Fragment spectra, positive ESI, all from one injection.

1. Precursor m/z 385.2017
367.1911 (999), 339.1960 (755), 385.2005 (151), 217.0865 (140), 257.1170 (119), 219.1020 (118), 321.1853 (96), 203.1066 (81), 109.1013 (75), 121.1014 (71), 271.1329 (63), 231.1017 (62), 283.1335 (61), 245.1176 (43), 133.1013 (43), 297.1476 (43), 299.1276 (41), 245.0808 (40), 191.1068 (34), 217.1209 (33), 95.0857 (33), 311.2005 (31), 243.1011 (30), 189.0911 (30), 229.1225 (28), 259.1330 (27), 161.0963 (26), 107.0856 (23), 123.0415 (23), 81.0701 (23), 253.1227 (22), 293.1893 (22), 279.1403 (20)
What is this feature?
Best ion formula, uncertain: C23H29O5+. Confidence 0.77. tR 11.6 min.
Annotated peaks: 385.2005 precursor; 367.1911 C23H27O4+ (loss of H2O); 339.1960 C22H27O3+ (loss of CH2O2); 321.1853 C22H25O2+ (loss of CH2O2 + H2O); 299.1276 C18H19O4+ (loss of C5H10O); 297.1476 C19H21O3+ (loss of C4H8O2); 283.1335 C18H19O3+ (loss of C5H10O2); 271.1329 C17H19O3+ (loss of C6H10O2); 257.1170 C16H17O3+ (loss of C7H12O2); 245.1176 C15H17O3+ (loss of C8H12O2); 245.0808 C14H13O4+ (loss of C9H16O); 231.1017 C14H15O3+ (loss of C9H14O2); 219.1020 C13H15O3+ (loss of C10H14O2); 217.0865 C13H13O3+ (loss of C10H16O2); 203.1066 C13H15O2+ (loss of C10H14O3); 133.1013 C10H13+; 121.1014 C9H13+; 109.1013 C8H13+

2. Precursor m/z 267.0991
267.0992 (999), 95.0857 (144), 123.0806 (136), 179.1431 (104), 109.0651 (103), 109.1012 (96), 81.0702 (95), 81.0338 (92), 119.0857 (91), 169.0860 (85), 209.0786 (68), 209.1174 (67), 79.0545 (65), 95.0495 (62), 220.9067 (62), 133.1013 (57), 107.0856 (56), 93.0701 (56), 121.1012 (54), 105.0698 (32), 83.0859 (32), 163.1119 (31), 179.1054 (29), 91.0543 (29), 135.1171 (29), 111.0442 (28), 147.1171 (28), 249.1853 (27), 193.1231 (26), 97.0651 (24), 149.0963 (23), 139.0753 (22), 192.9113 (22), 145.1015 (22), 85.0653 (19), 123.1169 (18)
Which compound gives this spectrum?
Ion formula C15H16NaO3+; adduct and structure open. This ion alone may not settle the call. Confidence 0.98. tR 11.6 min.
Annotated peaks: 267.0992 precursor; 169.0860 C9H13O3+ (loss of C6H3Na); 163.1119 C11H15O+ (loss of C4HNaO2); 149.0963 C10H13O+ (loss of C5H3NaO2); 147.1171 C11H15+ (loss of C4HNaO3); 145.1015 C11H13+ (loss of C4H3NaO3); 139.0753 C8H11O2+ (loss of C7H5NaO); 133.1013 C10H13+ (loss of C5H3NaO3); 123.0806 C8H11O+ (loss of C7H5NaO2); 121.1012 C9H13+ (loss of C6H3NaO3); 119.0857 C9H11+ (loss of C6H5NaO3); 111.0442 C6H7O2+ (loss of C9H9NaO); 109.1012 C8H13+ (loss of C7H3NaO3); 109.0651 C7H9O+ (loss of C8H7NaO2); 107.0856 C8H11+ (loss of C7H5NaO3); 105.0698 C8H9+ (loss of C7H7NaO3); 97.0651 C6H9O+ (loss of C9H7NaO2); 95.0857 C7H11+ (loss of C8H5NaO3); 95.0495 C6H7O+ (loss of C9H9NaO2); 93.0701 C7H9+ (loss of C8H7NaO3); 91.0543 C7H7+ (loss of C8H9NaO3); 85.0653 C5H9O+ (loss of C10H7NaO2); 83.0859 C6H11+ (loss of C9H5NaO3); 81.0702 C6H9+ (loss of C9H7NaO3); 81.0338 C5H5O+ (loss of C10H11NaO2); 79.0545 C6H7+ (loss of C9H9NaO3)

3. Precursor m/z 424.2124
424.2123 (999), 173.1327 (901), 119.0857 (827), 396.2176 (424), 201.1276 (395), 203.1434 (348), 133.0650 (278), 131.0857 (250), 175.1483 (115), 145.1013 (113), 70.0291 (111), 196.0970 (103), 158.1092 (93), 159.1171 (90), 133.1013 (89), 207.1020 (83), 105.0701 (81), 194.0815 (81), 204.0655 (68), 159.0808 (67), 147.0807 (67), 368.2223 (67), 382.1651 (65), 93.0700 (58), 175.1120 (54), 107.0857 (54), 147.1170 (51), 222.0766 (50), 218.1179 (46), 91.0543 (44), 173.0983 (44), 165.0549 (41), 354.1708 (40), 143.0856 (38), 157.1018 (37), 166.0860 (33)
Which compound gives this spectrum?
Best ion formula, uncertain: C25H30NO5+. Confidence 0.77. tR 11.6 min.
Annotated peaks: 424.2123 precursor; 396.2176 C24H30NO4+ (loss of CO); 382.1651 C22H24NO5+ (loss of C3H6); 368.2223 C23H30NO3+ (loss of C2O2); 354.1708 C21H24NO4+ (loss of C4H6O); 222.0766 C11H12NO4+; 218.1179 C13H16NO2+; 207.1020 C12H15O3+; 204.0655 C11H10NO3+; 203.1434 C14H19O+; 201.1276 C14H17O+; 196.0970 C10H14NO3+; 194.0815 C10H12NO3+; 175.1483 C13H19+; 175.1120 C12H15O+; 173.1327 C13H17+; 165.0549 C9H9O3+; 159.1171 C12H15+; 159.0808 C11H11O+; 158.1092 C12H14+•; 157.1018 C12H13+; 147.1170 C11H15+; 147.0807 C10H11O+; 145.1013 C11H13+; 143.0856 C11H11+; 133.1013 C10H13+; 133.0650 C9H9O+; 131.0857 C10H11+; 119.0857 C9H11+; 107.0857 C8H11+; 105.0701 C8H9+; 93.0700 C7H9+; 91.0543 C7H7+; 70.0291 C3H4NO+

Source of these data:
Source given for the study: Solanum lycopersicum
Acquired on: Q Exactive
Study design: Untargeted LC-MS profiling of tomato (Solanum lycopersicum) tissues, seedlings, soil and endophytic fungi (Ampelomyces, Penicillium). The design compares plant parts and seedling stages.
Material: soil
Extract: methanol-water (1:1)
Method: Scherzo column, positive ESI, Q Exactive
Project: Tomato Endophyte Positive Mode
